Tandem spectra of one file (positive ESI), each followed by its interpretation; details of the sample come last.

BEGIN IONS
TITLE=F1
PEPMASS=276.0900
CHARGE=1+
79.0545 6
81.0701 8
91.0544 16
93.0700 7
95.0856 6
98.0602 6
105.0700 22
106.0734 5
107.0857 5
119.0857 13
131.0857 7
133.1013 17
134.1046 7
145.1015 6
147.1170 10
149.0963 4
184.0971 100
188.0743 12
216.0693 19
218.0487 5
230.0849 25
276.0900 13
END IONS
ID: Best ion formula, uncertain: C11H18NO5S+. tR 10.0 min.
Annotated peaks: 276.0900 = precursor | 230.0849 = C10H16NO3S+ | 218.0487 = C8H12NO4S+ | 216.0693 = C9H14NO3S+ | 188.0743 = C8H14NO2S+ | 184.0971 = C9H14NO3+ | 149.0963 = C10H13O+ | 147.1170 = C11H15+ | 145.1015 = C11H13+ | 133.1013 = C10H13+ | 131.0857 = C10H11+ | 119.0857 = C9H11+ | 107.0857 = C8H11+ | 105.0700 = C8H9+ | 98.0602 = C5H8NO+ | 95.0856 = C7H11+ | 93.0700 = C7H9+ | 91.0544 = C7H7+ | 81.0701 = C6H9+ | 79.0545 = C6H7+

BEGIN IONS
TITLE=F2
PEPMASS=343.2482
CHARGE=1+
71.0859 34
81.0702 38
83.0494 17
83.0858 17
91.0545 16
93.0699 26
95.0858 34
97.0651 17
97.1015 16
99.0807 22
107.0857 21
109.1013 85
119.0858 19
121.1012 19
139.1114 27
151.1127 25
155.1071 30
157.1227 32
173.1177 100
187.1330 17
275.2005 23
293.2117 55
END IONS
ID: Ion C19H35O5+, likely [M+H]+ of C19H34O5; structure open. tR 11.1 min.
Annotated peaks: 293.2117 = C18H29O3+ | 275.2005 = C18H27O2+ | 187.1330 = C10H19O3+ | 173.1177 = C9H17O3+ | 157.1227 = C9H17O2+ | 155.1071 = C9H15O2+ | 151.1127 = C10H15O+ | 139.1114 = C9H15O+ | 121.1012 = C9H13+ | 119.0858 = C9H11+ | 109.1013 = C8H13+ | 107.0857 = C8H11+ | 99.0807 = C6H11O+ | 97.1015 = C7H13+ | 97.0651 = C6H9O+ | 95.0858 = C7H11+ | 93.0699 = C7H9+ | 91.0545 = C7H7+ | 83.0858 = C6H11+ | 83.0494 = C5H7O+ | 81.0702 = C6H9+ | 71.0859 = C5H11+

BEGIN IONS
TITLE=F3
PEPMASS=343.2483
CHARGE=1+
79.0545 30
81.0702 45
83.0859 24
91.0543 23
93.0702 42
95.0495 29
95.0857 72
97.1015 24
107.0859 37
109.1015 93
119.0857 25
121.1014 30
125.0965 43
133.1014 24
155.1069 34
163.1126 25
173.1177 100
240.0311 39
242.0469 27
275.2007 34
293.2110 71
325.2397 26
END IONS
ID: Ion C19H35O5+, likely [M+H]+ of C19H34O5; structure open. tR 11.8 min.
Annotated peaks: 293.2110 = C18H29O3+ | 275.2007 = C18H27O2+ | 173.1177 = C9H17O3+ | 163.1126 = C11H15O+ | 155.1069 = C9H15O2+ | 133.1014 = C10H13+ | 125.0965 = C8H13O+ | 121.1014 = C9H13+ | 119.0857 = C9H11+ | 109.1015 = C8H13+ | 107.0859 = C8H11+ | 97.1015 = C7H13+ | 95.0857 = C7H11+ | 95.0495 = C6H7O+ | 93.0702 = C7H9+ | 91.0543 = C7H7+ | 83.0859 = C6H11+ | 81.0702 = C6H9+ | 79.0545 = C6H7+

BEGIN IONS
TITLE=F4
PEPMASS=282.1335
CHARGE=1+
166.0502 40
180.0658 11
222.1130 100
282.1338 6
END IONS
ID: Best ion formula, uncertain: C14H20NO5+. tR 10.0 min.
Annotated peaks: 282.1338 = precursor | 222.1130 = C12H16NO3+ | 180.0658 = C9H10NO3+ | 166.0502 = C8H8NO3+

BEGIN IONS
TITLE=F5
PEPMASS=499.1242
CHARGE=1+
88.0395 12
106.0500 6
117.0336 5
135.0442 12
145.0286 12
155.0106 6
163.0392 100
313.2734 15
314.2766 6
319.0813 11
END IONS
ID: Composition C25H23O11+; not identified further. tR 10.3 min.
Annotated peaks: 319.0813 = C16H15O7+ | 163.0392 = C9H7O3+ | 145.0286 = C9H5O2+ | 135.0442 = C8H7O2+ | 117.0336 = C8H5O+

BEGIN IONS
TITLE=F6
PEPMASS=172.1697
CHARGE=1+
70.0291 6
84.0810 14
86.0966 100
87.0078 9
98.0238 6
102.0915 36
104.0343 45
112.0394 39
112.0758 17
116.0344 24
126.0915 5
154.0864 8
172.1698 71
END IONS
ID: Ion C10H22NO+, likely [M+H]+ of C10H21NO; structure open. tR 10.6 min.
Annotated peaks: 172.1698 = precursor | 102.0915 = C5H12NO+ | 86.0966 = C5H12N+ | 84.0810 = C5H10N+

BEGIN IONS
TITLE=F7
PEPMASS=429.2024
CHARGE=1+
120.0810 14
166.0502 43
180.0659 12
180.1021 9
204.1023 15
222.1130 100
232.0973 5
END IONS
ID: Ion C23H29N2O6+, likely [M+H]+ of C23H28N2O6; structure open. Class: Carboxylic acids and derivatives. tR 10.4 min.
Annotated peaks: 232.0973 = C13H14NO3+ | 222.1130 = C12H16NO3+ | 204.1023 = C12H14NO2+ | 180.1021 = C10H14NO2+ | 180.0659 = C9H10NO3+ | 166.0502 = C8H8NO3+ | 120.0810 = C8H10N+

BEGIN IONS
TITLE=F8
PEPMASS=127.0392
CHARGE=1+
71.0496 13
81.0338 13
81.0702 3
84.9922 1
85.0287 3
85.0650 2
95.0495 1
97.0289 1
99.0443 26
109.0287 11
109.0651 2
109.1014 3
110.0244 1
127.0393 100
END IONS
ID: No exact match. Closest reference: 4-Methylcatechol, Cc1ccc(O)c(O)c1 ([M+H]+ 125.0597), shifted by +1.9793 (+O -CH2). Formula C6H6O3, [M+H]+. The link is tentative. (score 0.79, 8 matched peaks). tR 11.3 min.
Annotated peaks: 127.0393 = precursor | 109.0287 = C6H5O2+ | 99.0443 = C5H7O2+ | 97.0289 = C5H5O2+ | 85.0287 = C4H5O2+ | 81.0338 = C5H5O+ | 71.0496 = C4H7O+

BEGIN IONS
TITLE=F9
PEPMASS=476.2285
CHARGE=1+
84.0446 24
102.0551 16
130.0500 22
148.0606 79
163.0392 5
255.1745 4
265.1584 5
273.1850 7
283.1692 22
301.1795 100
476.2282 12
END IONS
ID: Composition C25H34NO8+; not identified further. tR 10.4 min.
Annotated peaks: 476.2282 = precursor | 301.1795 = C19H25O3+ | 283.1692 = C19H23O2+ | 273.1850 = C18H25O2+ | 265.1584 = C19H21O+ | 255.1745 = C18H23O+ | 163.0392 = C9H7O3+ | 148.0606 = C5H10NO4+ | 130.0500 = C5H8NO3+ | 102.0551 = C4H8NO2+ | 84.0446 = C4H6NO+

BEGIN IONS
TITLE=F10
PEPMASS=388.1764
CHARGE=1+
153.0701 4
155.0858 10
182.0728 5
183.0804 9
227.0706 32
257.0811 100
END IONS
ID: Composition C21H26NO6+; not identified further. tR 9.5 min.
Annotated peaks: 257.0811 = C15H13O4+ | 227.0706 = C14H11O3+ | 183.0804 = C13H11O+ | 155.0858 = C12H11+ | 153.0701 = C12H9+

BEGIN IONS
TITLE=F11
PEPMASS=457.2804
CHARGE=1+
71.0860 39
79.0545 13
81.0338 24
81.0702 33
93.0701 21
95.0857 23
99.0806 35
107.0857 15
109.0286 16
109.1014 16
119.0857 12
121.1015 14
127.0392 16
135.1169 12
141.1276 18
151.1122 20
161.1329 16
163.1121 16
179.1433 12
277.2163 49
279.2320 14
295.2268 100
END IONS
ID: Composition C24H41O8+; not identified further. tR 10.7 min.
Annotated peaks: 295.2268 = C18H31O3+ | 279.2320 = C18H31O2+ | 277.2163 = C18H29O2+ | 179.1433 = C12H19O+ | 163.1121 = C11H15O+ | 161.1329 = C12H17+ | 151.1122 = C10H15O+ | 141.1276 = C9H17O+ | 135.1169 = C10H15+ | 127.0392 = C6H7O3+ | 121.1015 = C9H13+ | 119.0857 = C9H11+ | 109.1014 = C8H13+ | 109.0286 = C6H5O2+ | 107.0857 = C8H11+ | 99.0806 = C6H11O+ | 95.0857 = C7H11+ | 93.0701 = C7H9+ | 81.0702 = C6H9+ | 81.0338 = C5H5O+ | 79.0545 = C6H7+ | 71.0860 = C5H11+

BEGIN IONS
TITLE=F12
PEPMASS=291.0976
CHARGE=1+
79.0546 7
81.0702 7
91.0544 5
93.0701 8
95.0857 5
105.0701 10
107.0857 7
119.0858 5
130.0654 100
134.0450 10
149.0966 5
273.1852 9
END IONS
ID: Indole-3-acetyl-L-aspartic acid, O=C(O)CC(NC(=O)Cc1c[nH]c2ccccc12)C(=O)O; C14H14N2O5, [M+H]+. No standard was run. tR 10.8 min.
Ranked candidates for C14H14N2O5 [M+H]+: Indole-3-acetyl-L-aspartic acid, O=C(O)CC(NC(=O)Cc1c[nH]c2ccccc12)C(=O)O: 0.91 | something else: 0.09
Annotated peaks: 149.0966 = C10H13O+ | 134.0450 = C4H8NO4+ from *NC(CC(=O)O)C(=O)O | 130.0654 = C9H8N+ indolylmethyl (quinolinium) | 119.0858 = C9H11+ | 107.0857 = C8H11+ | 105.0701 = C8H9+ | 95.0857 = C7H11+ | 93.0701 = C7H9+ | 91.0544 = C7H7+ | 81.0702 = C6H9+ | 79.0546 = C6H7+

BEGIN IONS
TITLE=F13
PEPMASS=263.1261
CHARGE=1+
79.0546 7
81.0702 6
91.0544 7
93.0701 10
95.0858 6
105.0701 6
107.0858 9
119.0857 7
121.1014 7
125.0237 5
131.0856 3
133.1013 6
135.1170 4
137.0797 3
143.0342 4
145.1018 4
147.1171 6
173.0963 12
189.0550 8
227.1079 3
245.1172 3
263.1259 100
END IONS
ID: Composition C13H20NaO4+; not identified further. Another ion of the same compound would help confirm this. tR 10.6 min.
Annotated peaks: 263.1259 = precursor | 173.0963 = C12H13O+ | 147.1171 = C11H15+ | 145.1018 = C11H13+ | 143.0342 = C6H7O4+ | 135.1170 = C10H15+ | 133.1013 = C10H13+ | 131.0856 = C10H11+ | 125.0237 = C6H5O3+ | 121.1014 = C9H13+ | 119.0857 = C9H11+ | 107.0858 = C8H11+ | 105.0701 = C8H9+ | 95.0858 = C7H11+ | 93.0701 = C7H9+ | 91.0544 = C7H7+ | 81.0702 = C6H9+ | 79.0546 = C6H7+

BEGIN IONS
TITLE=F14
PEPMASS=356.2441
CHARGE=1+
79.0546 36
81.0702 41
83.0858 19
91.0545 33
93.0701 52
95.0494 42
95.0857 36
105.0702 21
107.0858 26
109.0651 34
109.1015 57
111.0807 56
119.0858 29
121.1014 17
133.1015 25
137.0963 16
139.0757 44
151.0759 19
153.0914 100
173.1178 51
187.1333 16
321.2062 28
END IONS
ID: Ion C19H34NO5+, likely [M+NH4]+ of C19H30O5; structure open. tR 11.9 min.
Annotated peaks: 321.2062 = C19H29O4+ | 187.1333 = C10H19O3+ | 173.1178 = C9H17O3+ | 153.0914 = C9H13O2+ | 151.0759 = C9H11O2+ | 139.0757 = C8H11O2+ | 137.0963 = C9H13O+ | 133.1015 = C10H13+ | 121.1014 = C9H13+ | 119.0858 = C9H11+ | 111.0807 = C7H11O+ | 109.1015 = C8H13+ | 109.0651 = C7H9O+ | 107.0858 = C8H11+ | 105.0702 = C8H9+ | 95.0857 = C7H11+ | 95.0494 = C6H7O+ | 93.0701 = C7H9+ | 91.0545 = C7H7+ | 83.0858 = C6H11+ | 81.0702 = C6H9+ | 79.0546 = C6H7+

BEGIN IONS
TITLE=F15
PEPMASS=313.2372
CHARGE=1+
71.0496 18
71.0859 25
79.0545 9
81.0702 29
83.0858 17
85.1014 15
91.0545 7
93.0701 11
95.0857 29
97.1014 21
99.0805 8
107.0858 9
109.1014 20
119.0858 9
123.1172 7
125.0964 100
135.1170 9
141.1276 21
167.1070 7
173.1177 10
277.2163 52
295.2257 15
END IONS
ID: Composition C18H33O4+; not identified further. tR 11.4 min.
Annotated peaks: 277.2163 = C18H29O2+ | 173.1177 = C9H17O3+ | 167.1070 = C10H15O2+ | 141.1276 = C9H17O+ | 135.1170 = C10H15+ | 125.0964 = C8H13O+ | 123.1172 = C9H15+ | 119.0858 = C9H11+ | 109.1014 = C8H13+ | 107.0858 = C8H11+ | 99.0805 = C6H11O+ | 97.1014 = C7H13+ | 95.0857 = C7H11+ | 93.0701 = C7H9+ | 91.0545 = C7H7+ | 85.1014 = C6H13+ | 83.0858 = C6H11+ | 81.0702 = C6H9+ | 79.0545 = C6H7+ | 71.0859 = C5H11+ | 71.0496 = C4H7O+

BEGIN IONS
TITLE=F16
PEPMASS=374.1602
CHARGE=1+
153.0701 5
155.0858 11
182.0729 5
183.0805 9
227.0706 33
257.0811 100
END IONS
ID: Best ion formula, uncertain: C20H24NO6+. tR 10.3 min.
Annotated peaks: 257.0811 = C15H13O4+ | 227.0706 = C14H11O3+ | 183.0805 = C13H11O+ | 155.0858 = C12H11+ | 153.0701 = C12H9+

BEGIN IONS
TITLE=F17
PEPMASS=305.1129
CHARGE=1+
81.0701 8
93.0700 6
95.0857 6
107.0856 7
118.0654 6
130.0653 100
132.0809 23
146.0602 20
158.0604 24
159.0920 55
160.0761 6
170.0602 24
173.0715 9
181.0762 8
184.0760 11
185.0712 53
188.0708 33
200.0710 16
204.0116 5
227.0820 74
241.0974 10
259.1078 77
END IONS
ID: Ion C15H17N2O5+, likely [M+H]+ of C15H16N2O5; structure open. Class: Carboxylic acids and derivatives. tR 9.7 min.
Ranked candidates for C15H16N2O5 [M+H]+: COC(=O)CC(=O)NC(Cc1c[nH]c2ccccc12)C(=O)O (in silico): 0.17 | something else: 0.83
Annotated peaks: 259.1078 = C14H15N2O3+ | 241.0974 = C14H13N2O2+ | 227.0820 = C13H11N2O2+ | 200.0710 = C12H10NO2+ | 188.0708 = C11H10NO2+ | 185.0712 = C11H9N2O+ | 184.0760 = C12H10NO+ | 181.0762 = C12H9N2+ | 173.0715 = C10H9N2O+ | 170.0602 = C11H8NO+ | 160.0761 = C10H10NO+ | 159.0920 = C10H11N2+ | 158.0604 = C10H8NO+ | 146.0602 = C9H8NO+ | 132.0809 = C9H10N+ | 130.0653 = C9H8N+ | 118.0654 = C8H8N+ | 107.0856 = C8H11+ | 95.0857 = C7H11+ | 93.0700 = C7H9+ | 81.0701 = C6H9+

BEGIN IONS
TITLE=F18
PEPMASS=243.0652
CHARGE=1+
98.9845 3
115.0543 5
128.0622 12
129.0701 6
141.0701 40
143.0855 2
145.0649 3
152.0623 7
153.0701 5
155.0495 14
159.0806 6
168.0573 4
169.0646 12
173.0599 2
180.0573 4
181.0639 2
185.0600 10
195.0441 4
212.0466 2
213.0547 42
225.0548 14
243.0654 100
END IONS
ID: Ion C14H11O4+, likely [M+H]+ of C14H10O4; structure open. tR 10.4 min.
Annotated peaks: 243.0654 = precursor | 225.0548 = C14H9O3+ | 213.0547 = C13H9O3+ | 195.0441 = C13H7O2+ | 185.0600 = C12H9O2+ | 173.0599 = C11H9O2+ | 169.0646 = C12H9O+ | 168.0573 = C12H8O+• | 159.0806 = C11H11O+ | 155.0495 = C11H7O+ | 153.0701 = C12H9+ | 152.0623 = C12H8+• | 145.0649 = C10H9O+ | 143.0855 = C11H11+ | 141.0701 = C11H9+ | 129.0701 = C10H9+ | 128.0622 = C10H8+• | 115.0543 = C9H7+

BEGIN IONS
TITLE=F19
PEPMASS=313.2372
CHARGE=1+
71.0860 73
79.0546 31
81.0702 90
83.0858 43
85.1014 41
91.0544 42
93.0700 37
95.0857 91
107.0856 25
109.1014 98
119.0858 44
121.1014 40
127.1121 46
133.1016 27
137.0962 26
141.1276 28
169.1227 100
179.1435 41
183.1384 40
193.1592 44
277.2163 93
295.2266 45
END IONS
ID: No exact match. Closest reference: FA 18:3;O ([M+H]+ 295.2268), shifted by +18.0106 (+H2O). Ion formula C18H33O4+. The scaffold is a hypothesis. tR 12.1 min.
Annotated peaks: 295.2266 = C18H31O3+ | 277.2163 = C18H29O2+ | 183.1384 = C11H19O2+ | 179.1435 = C12H19O+ | 169.1227 = C10H17O2+ | 141.1276 = C9H17O+ | 137.0962 = C9H13O+ | 133.1016 = C10H13+ | 127.1121 = C8H15O+ | 121.1014 = C9H13+ | 119.0858 = C9H11+ | 109.1014 = C8H13+ | 107.0856 = C8H11+ | 95.0857 = C7H11+ | 93.0700 = C7H9+ | 91.0544 = C7H7+ | 85.1014 = C6H13+ | 83.0858 = C6H11+ | 81.0702 = C6H9+ | 79.0546 = C6H7+ | 71.0860 = C5H11+

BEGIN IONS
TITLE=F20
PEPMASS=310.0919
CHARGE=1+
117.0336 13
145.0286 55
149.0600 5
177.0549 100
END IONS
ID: Composition C14H16NO7+; not identified further. tR 9.9 min.
Annotated peaks: 177.0549 = C10H9O3+ | 149.0600 = C9H9O2+ | 145.0286 = C9H5O2+ | 117.0336 = C8H5O+

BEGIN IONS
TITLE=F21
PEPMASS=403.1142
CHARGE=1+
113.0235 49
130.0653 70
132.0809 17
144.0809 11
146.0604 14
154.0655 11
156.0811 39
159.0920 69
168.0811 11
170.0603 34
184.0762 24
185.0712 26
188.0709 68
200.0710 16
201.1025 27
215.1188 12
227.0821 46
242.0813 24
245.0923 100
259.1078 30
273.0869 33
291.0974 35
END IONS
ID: Ion C19H19N2O8+, likely [M+H]+ of C19H18N2O8; structure open. tR 11.1 min.
Annotated peaks: 291.0974 = C14H15N2O5+ | 273.0869 = C14H13N2O4+ | 259.1078 = C14H15N2O3+ | 245.0923 = C13H13N2O3+ | 242.0813 = C14H12NO3+ | 227.0821 = C13H11N2O2+ | 215.1188 = C13H15N2O+ | 201.1025 = C12H13N2O+ | 200.0710 = C12H10NO2+ | 188.0709 = C11H10NO2+ | 185.0712 = C11H9N2O+ | 184.0762 = C12H10NO+ | 170.0603 = C11H8NO+ | 168.0811 = C12H10N+ | 159.0920 = C10H11N2+ | 156.0811 = C11H10N+ | 154.0655 = C11H8N+ | 146.0604 = C9H8NO+ | 144.0809 = C10H10N+ | 132.0809 = C9H10N+ | 130.0653 = C9H8N+ | 113.0235 = C5H5O3+

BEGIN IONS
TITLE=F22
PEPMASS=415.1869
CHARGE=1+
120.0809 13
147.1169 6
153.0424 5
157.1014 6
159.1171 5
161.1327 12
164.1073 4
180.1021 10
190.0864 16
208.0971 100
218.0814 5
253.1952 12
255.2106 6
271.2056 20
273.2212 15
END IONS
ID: Composition C22H27N2O6+; not identified further. tR 10.2 min.
Annotated peaks: 271.2056 = C19H27O+ | 255.2106 = C19H27+ | 253.1952 = C19H25+ | 218.0814 = C12H12NO3+ | 208.0971 = C11H14NO3+ | 190.0864 = C11H12NO2+ | 180.1021 = C10H14NO2+ | 164.1073 = C10H14NO+ | 161.1327 = C12H17+ | 159.1171 = C12H15+ | 157.1014 = C12H13+ | 147.1169 = C11H15+ | 120.0809 = C8H10N+

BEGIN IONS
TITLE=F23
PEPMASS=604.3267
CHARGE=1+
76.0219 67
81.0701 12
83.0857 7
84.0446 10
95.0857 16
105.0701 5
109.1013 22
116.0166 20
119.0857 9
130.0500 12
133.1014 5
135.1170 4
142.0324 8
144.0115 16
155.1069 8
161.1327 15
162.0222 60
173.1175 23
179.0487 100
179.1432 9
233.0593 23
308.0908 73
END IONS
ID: Best ion formula, uncertain: C28H50N3O9S+. Class: Carboxylic acids and derivatives. tR 10.4 min.
Annotated peaks: 308.0908 = C10H18N3O6S+ | 179.1432 = C12H19O+ | 173.1175 = C9H17O3+ | 162.0222 = C5H8NO3S+ | 161.1327 = C12H17+ | 155.1069 = C9H15O2+ | 144.0115 = C5H6NO2S+ | 142.0324 = C6H8NOS+ | 135.1170 = C10H15+ | 133.1014 = C10H13+ | 130.0500 = C5H8NO3+ | 119.0857 = C9H11+ | 116.0166 = C4H6NOS+ | 109.1013 = C8H13+ | 105.0701 = C8H9+ | 95.0857 = C7H11+ | 84.0446 = C4H6NO+ | 83.0857 = C6H11+ | 81.0701 = C6H9+ | 76.0219 = C2H6NS+

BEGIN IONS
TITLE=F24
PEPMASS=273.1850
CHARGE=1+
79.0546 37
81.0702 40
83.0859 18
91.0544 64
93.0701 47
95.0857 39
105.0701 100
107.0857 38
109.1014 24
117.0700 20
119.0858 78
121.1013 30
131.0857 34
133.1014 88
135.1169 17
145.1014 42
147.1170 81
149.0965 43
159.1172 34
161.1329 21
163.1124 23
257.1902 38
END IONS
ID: Composition C18H25O2+; not identified further. tR 11.6 min.
Annotated peaks: 163.1124 = C11H15O+ | 161.1329 = C12H17+ | 159.1172 = C12H15+ | 149.0965 = C10H13O+ | 147.1170 = C11H15+ | 145.1014 = C11H13+ | 135.1169 = C10H15+ | 133.1014 = C10H13+ | 131.0857 = C10H11+ | 121.1013 = C9H13+ | 119.0858 = C9H11+ | 117.0700 = C9H9+ | 109.1014 = C8H13+ | 107.0857 = C8H11+ | 105.0701 = C8H9+ | 95.0857 = C7H11+ | 93.0701 = C7H9+ | 91.0544 = C7H7+ | 83.0859 = C6H11+ | 81.0702 = C6H9+ | 79.0546 = C6H7+

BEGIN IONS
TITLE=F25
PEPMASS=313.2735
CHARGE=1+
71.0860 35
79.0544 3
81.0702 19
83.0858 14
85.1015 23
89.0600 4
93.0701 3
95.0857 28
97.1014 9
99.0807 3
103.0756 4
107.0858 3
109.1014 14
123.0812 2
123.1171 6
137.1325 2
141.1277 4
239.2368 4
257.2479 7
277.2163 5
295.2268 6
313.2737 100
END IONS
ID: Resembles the [M+H-H2O]+ spectrum of MG 14:0 (m/z 285.2424); the precursor differs by +C2H4. Ion formula C19H37O3+. The formula is firmer than the structure. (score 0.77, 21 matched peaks). tR 12.0 min.
Annotated peaks: 313.2737 = precursor | 257.2479 = C16H33O2+ | 239.2368 = C16H31O+ | 137.1325 = C10H17+ | 123.1171 = C9H15+ | 109.1014 = C8H13+ | 103.0756 = C5H11O2+ | 97.1014 = C7H13+ | 95.0857 = C7H11+ | 93.0701 = C7H9+ | 85.1015 = C6H13+ | 83.0858 = C6H11+ | 81.0702 = C6H9+ | 71.0860 = C5H11+

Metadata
Sample origin: Solanum lycopersicum
Mass spectrometer: Q Exactive
This injection: material: Endocarp; extract: methanol-water (1:1); method: Scherzo column, positive ESI, Q Exactive
Study: Tomato Endophyte Positive Mode
Tags: Tomato, Endophyte
MassIVE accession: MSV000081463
